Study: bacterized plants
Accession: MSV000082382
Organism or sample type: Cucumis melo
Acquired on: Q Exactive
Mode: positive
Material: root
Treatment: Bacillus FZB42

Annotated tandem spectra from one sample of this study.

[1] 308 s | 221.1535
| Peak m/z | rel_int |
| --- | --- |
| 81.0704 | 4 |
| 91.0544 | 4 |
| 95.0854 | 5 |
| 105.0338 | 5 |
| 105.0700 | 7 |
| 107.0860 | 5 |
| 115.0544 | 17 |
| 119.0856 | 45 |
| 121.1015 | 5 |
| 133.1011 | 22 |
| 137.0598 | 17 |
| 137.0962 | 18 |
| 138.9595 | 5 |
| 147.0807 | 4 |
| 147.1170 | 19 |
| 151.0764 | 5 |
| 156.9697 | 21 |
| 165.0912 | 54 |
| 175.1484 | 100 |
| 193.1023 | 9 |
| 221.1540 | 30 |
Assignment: Composition C14H21O2+; not identified further.
Fragment ions: 221.1540 C14H21O2+ (precursor) | 175.1484 C13H19+ (CH2O2 lost) | 165.0912 C10H13O2+ (C4H8 lost) | 151.0764 C9H11O2+ (C5H10 lost) | 147.1170 C11H15+ (C3H6O2 lost) | 147.0807 C10H11O+ (C4H10O lost) | 137.0962 C9H13O+ (C5H8O lost) | 137.0598 C8H9O2+ (C6H12 lost) | 133.1011 C10H13+ (C4H8O2 lost) | 121.1015 C9H13+ (C5H8O2 lost) | 119.0856 C9H11+ (C5H10O2 lost) | 115.0544 C9H7+ (C5H14O2 lost) | 107.0860 C8H11+ (C6H10O2 lost) | 105.0700 C8H9+ (C6H12O2 lost) | 105.0338 C7H5O+ (C7H16O lost) | 95.0854 C7H11+ (C7H10O2 lost) | 91.0544 C7H7+ (C7H14O2 lost)

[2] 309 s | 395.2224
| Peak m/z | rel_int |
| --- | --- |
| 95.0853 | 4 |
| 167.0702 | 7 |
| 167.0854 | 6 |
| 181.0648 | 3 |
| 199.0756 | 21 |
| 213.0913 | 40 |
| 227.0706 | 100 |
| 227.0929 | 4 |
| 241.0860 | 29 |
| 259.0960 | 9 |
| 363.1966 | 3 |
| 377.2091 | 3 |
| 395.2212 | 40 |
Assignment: Composition C25H31O4+; not identified further.
Fragment ions: 395.2212 C25H31O4+ (precursor) | 259.0960 C15H15O4+ (C10H16 lost) | 241.0860 C15H13O3+ (C10H18O lost) | 227.0706 C14H11O3+ (C11H20O lost) | 213.0913 C14H13O2+ (C11H18O2 lost) | 199.0756 C13H11O2+ (C12H20O2 lost) | 167.0854 C13H11+ | 167.0702 C9H11O3+

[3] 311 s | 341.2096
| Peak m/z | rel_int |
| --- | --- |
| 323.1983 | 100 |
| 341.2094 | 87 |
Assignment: Composition C20H30NaO3+; not identified further. Another ion of the same compound would help confirm this.
Fragment ions: 341.2094 C20H30NaO3+ (precursor) | 323.1983 C20H28NaO2+ (H2O lost)

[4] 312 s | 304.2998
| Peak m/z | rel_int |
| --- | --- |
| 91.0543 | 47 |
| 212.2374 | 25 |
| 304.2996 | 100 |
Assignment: Composition C21H38N+; not identified further.
Fragment ions: 304.2996 C21H38N+ (precursor) | 212.2374 C14H30N+ (C7H8 lost) | 91.0543 C7H7+

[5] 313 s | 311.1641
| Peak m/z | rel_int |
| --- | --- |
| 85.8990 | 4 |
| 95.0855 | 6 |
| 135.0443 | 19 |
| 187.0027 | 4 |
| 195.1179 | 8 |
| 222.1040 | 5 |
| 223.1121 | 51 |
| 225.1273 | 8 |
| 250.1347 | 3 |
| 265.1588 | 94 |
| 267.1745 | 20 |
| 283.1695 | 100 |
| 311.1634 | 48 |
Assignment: Composition C20H23O3+; not identified further.
Fragment ions: 311.1634 C20H23O3+ (precursor) | 283.1695 C19H23O2+ (CO lost) | 267.1745 C19H23O+ (CO2 lost) | 265.1588 C19H21O+ (CH2O2 lost) | 225.1273 C16H17O+ (C4H6O2 lost) | 223.1121 C16H15O+ (C4H8O2 lost) | 195.1179 C15H15+ (C5H8O3 lost) | 135.0443 C8H7O2+ (C12H16O lost) | 95.0855 C7H11+

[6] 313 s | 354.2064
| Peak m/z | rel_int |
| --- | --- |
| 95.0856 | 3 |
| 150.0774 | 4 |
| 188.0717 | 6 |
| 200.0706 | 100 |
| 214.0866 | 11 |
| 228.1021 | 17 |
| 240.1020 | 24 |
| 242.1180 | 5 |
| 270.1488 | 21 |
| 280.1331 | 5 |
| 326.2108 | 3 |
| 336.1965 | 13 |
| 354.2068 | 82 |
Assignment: Composition C22H28NO3+; not identified further.
Fragment ions: 354.2068 C22H28NO3+ (precursor) | 336.1965 C22H26NO2+ (H2O lost) | 280.1331 C18H18NO2+ (C4H10O lost) | 270.1488 C17H20NO2+ (C5H8O lost) | 242.1180 C15H16NO2+ (C7H12O lost) | 240.1020 C15H14NO2+ (C7H14O lost) | 228.1021 C14H14NO2+ (C8H14O lost) | 214.0866 C13H12NO2+ (C9H16O lost) | 200.0706 C12H10NO2+ (C10H18O lost) | 188.0717 C11H10NO2+ (C11H18O lost)

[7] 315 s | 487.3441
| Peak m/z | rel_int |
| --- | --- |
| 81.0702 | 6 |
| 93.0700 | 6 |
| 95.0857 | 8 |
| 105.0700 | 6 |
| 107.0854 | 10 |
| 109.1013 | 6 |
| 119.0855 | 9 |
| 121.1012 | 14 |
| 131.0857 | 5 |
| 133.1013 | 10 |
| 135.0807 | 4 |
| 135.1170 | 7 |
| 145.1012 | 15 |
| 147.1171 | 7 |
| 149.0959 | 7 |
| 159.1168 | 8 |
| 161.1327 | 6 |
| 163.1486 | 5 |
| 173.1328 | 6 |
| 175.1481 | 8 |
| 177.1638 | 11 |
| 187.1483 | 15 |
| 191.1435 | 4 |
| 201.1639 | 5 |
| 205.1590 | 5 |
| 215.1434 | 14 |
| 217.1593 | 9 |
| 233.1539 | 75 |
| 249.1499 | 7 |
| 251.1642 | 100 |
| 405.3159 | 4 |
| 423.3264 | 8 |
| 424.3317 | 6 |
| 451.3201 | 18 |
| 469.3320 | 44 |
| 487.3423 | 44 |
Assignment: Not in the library, but it fragments like a known compound (CC(=CCCC(CO)C1CCC2(C)C3=C(CCC12C)C1(C)CCC(=O)C(C)(C)C1CC3)C(=O)O) offset by +15.9949 = +O. 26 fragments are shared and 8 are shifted. So [M+H]+ of C30H46O5. Reads as an extra oxygen (hydroxylated or oxidized form). The formula is firmer than the structure.
Fragment ions: 487.3423 C30H47O5+ (precursor) | 469.3320 C30H45O4+ (H2O lost) | 423.3264 C29H43O2+ (CH2O2 + H2O lost) | 251.1642 C15H23O3+ | 233.1539 C15H21O2+ | 217.1593 C15H21O+ | 215.1434 C15H19O+ | 205.1590 C14H21O+ | 191.1435 C13H19O+ | 187.1483 C14H19+ | 175.1481 C13H19+ | 173.1328 C13H17+ | 163.1486 C12H19+ | 161.1327 C12H17+ | 159.1168 C12H15+ | 149.0959 C10H13O+ | 147.1171 C11H15+ | 145.1012 C11H13+ | 135.1170 C10H15+ | 135.0807 C9H11O+ | 133.1013 C10H13+ | 121.1012 C9H13+ | 119.0855 C9H11+ | 109.1013 C8H13+ | 107.0854 C8H11+ | 105.0700 C8H9+ | 95.0857 C7H11+ | 93.0700 C7H9+ | 81.0702 C6H9+

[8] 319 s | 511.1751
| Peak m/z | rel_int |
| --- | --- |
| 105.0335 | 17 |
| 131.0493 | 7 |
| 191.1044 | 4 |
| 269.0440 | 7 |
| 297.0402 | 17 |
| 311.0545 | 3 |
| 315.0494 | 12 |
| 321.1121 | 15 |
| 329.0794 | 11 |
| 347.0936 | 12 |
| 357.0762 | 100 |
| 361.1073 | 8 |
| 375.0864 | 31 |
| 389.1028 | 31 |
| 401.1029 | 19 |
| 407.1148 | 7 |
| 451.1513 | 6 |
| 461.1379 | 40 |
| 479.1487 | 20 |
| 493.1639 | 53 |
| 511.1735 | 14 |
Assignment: Likely formula C31H26O7 ([M+H]+, ion C31H27O7+).
Fragment ions: 511.1735 C31H27O7+ (precursor) | 493.1639 C31H25O6+ (H2O lost) | 479.1487 C30H23O6+ (CH4O lost) | 461.1379 C30H21O5+ (CH6O2 lost) | 401.1029 C24H17O6+ (C7H10O lost) | 389.1028 C23H17O6+ (C8H10O lost) | 375.0864 C22H15O6+ (C9H12O lost) | 361.1073 C22H17O5+ (C9H10O2 lost) | 357.0762 C22H13O5+ (C9H14O2 lost) | 321.1121 C20H17O4+ (C11H10O3 lost) | 315.0494 C16H11O7+ (C15H16 lost) | 297.0402 C16H9O6+ | 269.0440 C15H9O5+ | 131.0493 C9H7O+ | 105.0335 C7H5O+

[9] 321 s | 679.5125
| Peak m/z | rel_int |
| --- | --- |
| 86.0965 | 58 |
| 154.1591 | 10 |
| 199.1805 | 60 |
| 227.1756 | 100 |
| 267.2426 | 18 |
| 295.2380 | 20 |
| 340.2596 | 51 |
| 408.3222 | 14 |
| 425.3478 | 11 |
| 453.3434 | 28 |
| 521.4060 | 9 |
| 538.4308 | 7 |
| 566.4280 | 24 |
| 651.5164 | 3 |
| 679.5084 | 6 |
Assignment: Composition C36H67N6O6+; not identified further. Likely class: Carboxylic acids and derivatives.
Fragment ions: 679.5084 C36H67N6O6+ (precursor) | 566.4280 C30H56N5O5+ (C6H11NO lost) | 538.4308 C29H56N5O4+ (C7H11NO2 lost) | 521.4060 C29H53N4O4+ (C7H14N2O2 lost) | 453.3434 C24H45N4O4+ | 425.3478 C23H45N4O3+ | 408.3222 C23H42N3O3+ | 340.2596 C18H34N3O3+ | 295.2380 C17H31N2O2+ | 267.2426 C16H31N2O+ | 227.1756 C12H23N2O2+ | 199.1805 C11H23N2O+ | 154.1591 C10H20N+ | 86.0965 C5H12N+

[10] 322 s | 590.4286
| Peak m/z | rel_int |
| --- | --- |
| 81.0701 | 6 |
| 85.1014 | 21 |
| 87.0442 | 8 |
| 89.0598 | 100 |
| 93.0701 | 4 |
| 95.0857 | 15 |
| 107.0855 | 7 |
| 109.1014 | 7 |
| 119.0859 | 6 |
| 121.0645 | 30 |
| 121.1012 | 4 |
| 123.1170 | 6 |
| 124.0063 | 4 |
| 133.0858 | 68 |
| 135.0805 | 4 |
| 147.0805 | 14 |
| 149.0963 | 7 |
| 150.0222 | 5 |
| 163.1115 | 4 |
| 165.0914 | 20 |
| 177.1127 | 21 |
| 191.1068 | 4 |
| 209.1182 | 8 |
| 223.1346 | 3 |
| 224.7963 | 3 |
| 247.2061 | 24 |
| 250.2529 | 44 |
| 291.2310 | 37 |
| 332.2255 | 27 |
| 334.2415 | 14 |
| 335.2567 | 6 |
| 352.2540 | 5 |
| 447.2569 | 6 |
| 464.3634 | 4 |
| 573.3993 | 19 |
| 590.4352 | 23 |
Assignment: Composition C31H60NO9+; not identified further.
Fragment ions: 573.3993 C31H57O9+ (NH3 lost) | 291.2310 C19H31O2+ | 250.2529 C17H32N+ | 247.2061 C17H27O+ | 209.1182 C12H17O3+ | 191.1068 C12H15O2+ | 165.0914 C10H13O2+ | 149.0963 C10H13O+ | 147.0805 C10H11O+ | 135.0805 C9H11O+ | 123.1170 C9H15+ | 121.1012 C9H13+ | 121.0645 C8H9O+ | 119.0859 C9H11+ | 109.1014 C8H13+ | 107.0855 C8H11+ | 95.0857 C7H11+ | 87.0442 C4H7O2+ | 85.1014 C6H13+ | 81.0701 C6H9+

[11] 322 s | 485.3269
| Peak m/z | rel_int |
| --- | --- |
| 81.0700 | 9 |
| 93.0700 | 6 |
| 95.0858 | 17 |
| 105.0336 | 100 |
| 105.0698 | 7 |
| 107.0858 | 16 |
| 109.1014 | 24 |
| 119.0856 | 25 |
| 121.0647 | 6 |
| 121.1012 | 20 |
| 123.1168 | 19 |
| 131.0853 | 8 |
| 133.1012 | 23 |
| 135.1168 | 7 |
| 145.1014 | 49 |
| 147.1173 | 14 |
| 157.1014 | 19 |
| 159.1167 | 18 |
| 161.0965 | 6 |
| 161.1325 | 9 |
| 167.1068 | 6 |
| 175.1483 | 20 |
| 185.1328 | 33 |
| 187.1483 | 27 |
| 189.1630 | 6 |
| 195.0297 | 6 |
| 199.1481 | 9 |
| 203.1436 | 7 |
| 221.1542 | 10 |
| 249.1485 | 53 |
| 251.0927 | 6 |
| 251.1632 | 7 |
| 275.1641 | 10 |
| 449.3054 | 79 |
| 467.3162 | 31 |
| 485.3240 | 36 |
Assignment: Composition C30H45O5+; not identified further.
Fragment ions: 485.3240 C30H45O5+ (precursor) | 467.3162 C30H43O4+ (H2O lost) | 449.3054 C30H41O3+ (2 H2O lost) | 275.1641 C17H23O3+ | 251.1632 C15H23O3+ | 251.0927 C13H15O5+ | 249.1485 C15H21O3+ | 221.1542 C14H21O2+ | 203.1436 C14H19O+ | 199.1481 C15H19+ | 195.0297 C9H7O5+ | 189.1630 C14H21+ | 187.1483 C14H19+ | 185.1328 C14H17+ | 175.1483 C13H19+ | 167.1068 C10H15O2+ | 161.1325 C12H17+ | 161.0965 C11H13O+ | 159.1167 C12H15+ | 157.1014 C12H13+ | 147.1173 C11H15+ | 145.1014 C11H13+ | 135.1168 C10H15+ | 133.1012 C10H13+ | 131.0853 C10H11+ | 123.1168 C9H15+ | 121.1012 C9H13+ | 121.0647 C8H9O+ | 119.0856 C9H11+ | 109.1014 C8H13+ | 107.0858 C8H11+ | 105.0698 C8H9+ | 105.0336 C7H5O+ | 95.0858 C7H11+ | 93.0700 C7H9+ | 81.0700 C6H9+

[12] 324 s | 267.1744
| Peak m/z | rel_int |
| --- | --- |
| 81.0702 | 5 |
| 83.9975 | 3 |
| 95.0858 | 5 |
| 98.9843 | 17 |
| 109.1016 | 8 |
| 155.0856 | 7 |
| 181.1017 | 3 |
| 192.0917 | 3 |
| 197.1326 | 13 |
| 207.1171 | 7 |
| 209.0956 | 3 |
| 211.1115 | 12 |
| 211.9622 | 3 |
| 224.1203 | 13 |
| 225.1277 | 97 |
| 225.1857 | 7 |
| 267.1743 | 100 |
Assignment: Composition C19H23O+; not identified further.
Fragment ions: 267.1743 C19H23O+ (precursor) | 225.1277 C16H17O+ (C3H6 lost) | 224.1203 C16H16O+• | 211.1115 C15H15O+ (C4H8 lost) | 207.1171 C16H15+ (C3H8O lost) | 197.1326 C15H17+ (C4H6O lost) | 155.0856 C12H11+ (C7H12O lost) | 109.1016 C8H13+ (C11H10O lost) | 95.0858 C7H11+ (C12H12O lost) | 81.0702 C6H9+ (C13H14O lost)

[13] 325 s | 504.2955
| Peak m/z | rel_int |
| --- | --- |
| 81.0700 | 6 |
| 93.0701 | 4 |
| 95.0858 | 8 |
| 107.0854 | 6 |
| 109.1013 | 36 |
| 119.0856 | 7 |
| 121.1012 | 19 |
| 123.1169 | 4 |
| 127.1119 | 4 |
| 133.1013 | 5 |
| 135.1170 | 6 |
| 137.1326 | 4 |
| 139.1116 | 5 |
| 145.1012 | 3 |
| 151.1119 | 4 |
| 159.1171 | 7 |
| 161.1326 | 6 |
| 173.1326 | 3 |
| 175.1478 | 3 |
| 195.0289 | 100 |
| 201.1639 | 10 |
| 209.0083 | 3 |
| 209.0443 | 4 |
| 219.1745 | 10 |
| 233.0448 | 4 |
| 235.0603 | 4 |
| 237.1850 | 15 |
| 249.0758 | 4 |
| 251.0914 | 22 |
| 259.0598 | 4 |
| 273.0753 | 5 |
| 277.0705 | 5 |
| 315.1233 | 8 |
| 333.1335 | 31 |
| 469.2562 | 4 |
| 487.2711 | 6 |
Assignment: Likely formula C28H38O7 ([M+NH4]+, ion C28H42NO7+).
Fragment ions: 487.2711 C28H39O7+ (NH3 lost) | 333.1335 C18H21O6+ (C10H21NO lost) | 315.1233 C18H19O5+ (C10H23NO2 lost) | 277.0705 C14H13O6+ | 273.0753 C15H13O5+ | 251.0914 C13H15O5+ | 249.0758 C13H13O5+ | 237.1850 C15H25O2+ | 235.0603 C12H11O5+ | 233.0448 C12H9O5+ | 219.1745 C15H23O+ | 209.0443 C10H9O5+ | 201.1639 C15H21+ | 195.0289 C9H7O5+ | 161.1326 C12H17+ | 159.1171 C12H15+ | 139.1116 C9H15O+ | 135.1170 C10H15+ | 133.1013 C10H13+ | 121.1012 C9H13+ | 119.0856 C9H11+ | 109.1013 C8H13+ | 107.0854 C8H11+ | 95.0858 C7H11+ | 93.0701 C7H9+ | 81.0700 C6H9+
Ranked candidates for C28H38O7 [M+NH4]+: 0.19 Macrocarpal N, CC(=O)CCC1C(C2C(=O)CCC2(C)C(CC(C)C)c2c(O)c(C=O)c(O)c(C=O)c2O)C1(C)C | 0.81 not listed

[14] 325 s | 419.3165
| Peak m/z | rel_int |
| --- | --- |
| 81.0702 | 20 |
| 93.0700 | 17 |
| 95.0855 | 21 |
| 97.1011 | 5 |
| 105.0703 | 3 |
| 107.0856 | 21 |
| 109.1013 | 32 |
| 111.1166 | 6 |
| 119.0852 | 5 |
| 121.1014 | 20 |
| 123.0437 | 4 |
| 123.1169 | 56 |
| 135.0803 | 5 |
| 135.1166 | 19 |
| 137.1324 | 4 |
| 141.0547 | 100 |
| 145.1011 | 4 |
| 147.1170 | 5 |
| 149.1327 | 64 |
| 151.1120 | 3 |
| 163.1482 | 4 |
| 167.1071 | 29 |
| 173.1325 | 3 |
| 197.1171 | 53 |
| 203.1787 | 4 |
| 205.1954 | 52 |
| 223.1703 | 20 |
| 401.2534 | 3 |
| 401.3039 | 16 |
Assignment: Composition C26H43O4+; not identified further.
Fragment ions: 401.3039 C26H41O3+ (H2O lost) | 223.1703 C14H23O2+ (C12H20O2 lost) | 205.1954 C15H25+ | 197.1171 C11H17O3+ | 167.1071 C10H15O2+ | 149.1327 C11H17+ | 147.1170 C11H15+ | 141.0547 C7H9O3+ | 137.1324 C10H17+ | 135.1166 C10H15+ | 135.0803 C9H11O+ | 123.1169 C9H15+ | 121.1014 C9H13+ | 119.0852 C9H11+ | 111.1166 C8H15+ | 109.1013 C8H13+ | 107.0856 C8H11+ | 97.1011 C7H13+ | 95.0855 C7H11+ | 93.0700 C7H9+ | 81.0702 C6H9+

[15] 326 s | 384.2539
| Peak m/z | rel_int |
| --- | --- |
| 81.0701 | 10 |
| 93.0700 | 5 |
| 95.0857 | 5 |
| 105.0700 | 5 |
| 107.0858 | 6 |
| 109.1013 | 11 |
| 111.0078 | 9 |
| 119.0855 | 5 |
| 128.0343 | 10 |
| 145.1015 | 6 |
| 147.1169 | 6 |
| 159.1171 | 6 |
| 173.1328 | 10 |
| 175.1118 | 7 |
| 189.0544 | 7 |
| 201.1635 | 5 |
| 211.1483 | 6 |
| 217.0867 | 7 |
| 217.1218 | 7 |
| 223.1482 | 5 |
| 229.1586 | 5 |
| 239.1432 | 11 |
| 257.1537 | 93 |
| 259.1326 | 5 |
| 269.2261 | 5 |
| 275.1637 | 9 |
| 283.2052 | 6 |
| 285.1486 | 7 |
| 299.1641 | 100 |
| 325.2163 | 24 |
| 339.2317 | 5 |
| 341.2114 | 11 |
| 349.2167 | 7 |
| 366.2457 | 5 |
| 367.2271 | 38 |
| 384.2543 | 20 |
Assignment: Composition C24H34NO3+; not identified further.
Fragment ions: 384.2543 C24H34NO3+ (precursor) | 367.2271 C24H31O3+ (NH3 lost) | 349.2167 C24H29O2+ (H2O + NH3 lost) | 341.2114 C22H29O3+ (C2H5N lost) | 339.2317 C23H31O2+ (CH3NO lost) | 325.2163 C22H29O2+ (C2H5NO lost) | 299.1641 C19H23O3+ (C5H11N lost) | 285.1486 C18H21O3+ (C6H13N lost) | 283.2052 C20H27O+ (C4H7NO2 lost) | 275.1637 C17H23O3+ (C7H11N lost) | 269.2261 C20H29+ (C4H5NO3 lost) | 259.1326 C16H19O3+ (C8H15N lost) | 257.1537 C17H21O2+ (C7H13NO lost) | 239.1432 C17H19O+ (C7H15NO2 lost) | 229.1586 C16H21O+ (C8H13NO2 lost) | 223.1482 C17H19+ (C7H15NO3 lost) | 217.1218 C14H17O2+ (C10H17NO lost) | 217.0867 C13H13O3+ (C11H21N lost) | 211.1483 C16H19+ (C8H15NO3 lost) | 201.1635 C15H21+ (C9H13NO3 lost) | 189.0544 C11H9O3+ (C13H25N lost) | 175.1118 C12H15O+ | 173.1328 C13H17+ | 159.1171 C12H15+ | 147.1169 C11H15+ | 145.1015 C11H13+ | 128.0343 C5H6NO3+ | 119.0855 C9H11+ | 111.0078 C5H3O3+ | 109.1013 C8H13+ | 107.0858 C8H11+ | 105.0700 C8H9+ | 95.0857 C7H11+ | 93.0700 C7H9+ | 81.0701 C6H9+

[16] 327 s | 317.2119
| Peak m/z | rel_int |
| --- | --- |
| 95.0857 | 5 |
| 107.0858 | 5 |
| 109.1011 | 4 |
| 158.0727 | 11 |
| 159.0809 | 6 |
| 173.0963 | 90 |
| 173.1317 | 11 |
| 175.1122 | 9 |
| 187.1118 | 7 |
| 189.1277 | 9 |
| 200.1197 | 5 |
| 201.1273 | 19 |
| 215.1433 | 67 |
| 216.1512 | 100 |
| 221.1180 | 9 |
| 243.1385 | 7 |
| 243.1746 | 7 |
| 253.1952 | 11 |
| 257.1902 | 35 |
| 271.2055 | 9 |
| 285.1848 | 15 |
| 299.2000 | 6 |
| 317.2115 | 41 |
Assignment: Composition C20H29O3+; not identified further.
Fragment ions: 317.2115 C20H29O3+ (precursor) | 299.2000 C20H27O2+ (H2O lost) | 285.1848 C19H25O2+ (CH4O lost) | 271.2055 C19H27O+ (CH2O2 lost) | 257.1902 C18H25O+ (C2H4O2 lost) | 253.1952 C19H25+ (CH2O2 + H2O lost) | 243.1746 C17H23O+ (C3H6O2 lost) | 243.1385 C16H19O2+ (C4H10O lost) | 221.1180 C13H17O3+ (C7H12 lost) | 216.1512 C15H20O+• | 215.1433 C15H19O+ (C5H10O2 lost) | 201.1273 C14H17O+ (C6H12O2 lost) | 189.1277 C13H17O+ (C7H12O2 lost) | 187.1118 C13H15O+ (C7H14O2 lost) | 175.1122 C12H15O+ (C8H14O2 lost) | 173.1317 C13H17+ (C7H12O3 lost) | 173.0963 C12H13O+ (C8H16O2 lost) | 159.0809 C11H11O+ (C9H18O2 lost) | 158.0727 C11H10O+• | 109.1011 C8H13+ | 107.0858 C8H11+ | 95.0857 C7H11+

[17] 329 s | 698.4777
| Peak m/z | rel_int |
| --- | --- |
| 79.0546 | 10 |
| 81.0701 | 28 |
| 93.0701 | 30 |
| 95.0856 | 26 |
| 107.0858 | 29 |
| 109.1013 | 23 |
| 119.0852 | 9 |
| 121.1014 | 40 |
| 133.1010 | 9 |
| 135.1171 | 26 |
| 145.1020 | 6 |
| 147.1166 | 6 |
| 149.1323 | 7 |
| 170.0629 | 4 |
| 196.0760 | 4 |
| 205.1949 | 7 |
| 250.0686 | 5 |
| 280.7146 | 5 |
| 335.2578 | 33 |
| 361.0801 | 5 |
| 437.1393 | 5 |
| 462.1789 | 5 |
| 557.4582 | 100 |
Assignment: Fragments are those of a phosphatidylethanolamine. Mass fits PE 33:4, C38H68NO8P, as [M+H]+. Only the total of carbons and double bonds is known.
Fragment ions: 557.4582 C36H61O4+ (C2H8NO4P lost) | 335.2578 C21H35O3+ | 250.0686 C5H17NO8P+ | 205.1949 C15H25+ | 196.0760 C13H10NO+ | 149.1323 C11H17+ | 147.1166 C11H15+ | 145.1020 C11H13+ | 135.1171 C10H15+ | 133.1010 C10H13+ | 121.1014 C9H13+ | 119.0852 C9H11+ | 109.1013 C8H13+ | 107.0858 C8H11+ | 95.0856 C7H11+ | 93.0701 C7H9+ | 81.0701 C6H9+ | 79.0546 C6H7+

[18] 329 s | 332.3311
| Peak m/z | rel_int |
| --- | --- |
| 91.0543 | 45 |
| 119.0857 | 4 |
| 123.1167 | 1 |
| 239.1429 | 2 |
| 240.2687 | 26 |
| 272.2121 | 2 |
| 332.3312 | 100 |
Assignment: Composition C23H42N+; not identified further.
Fragment ions: 332.3312 C23H42N+ (precursor) | 240.2687 C16H34N+ (C7H8 lost) | 119.0857 C9H11+ | 91.0543 C7H7+
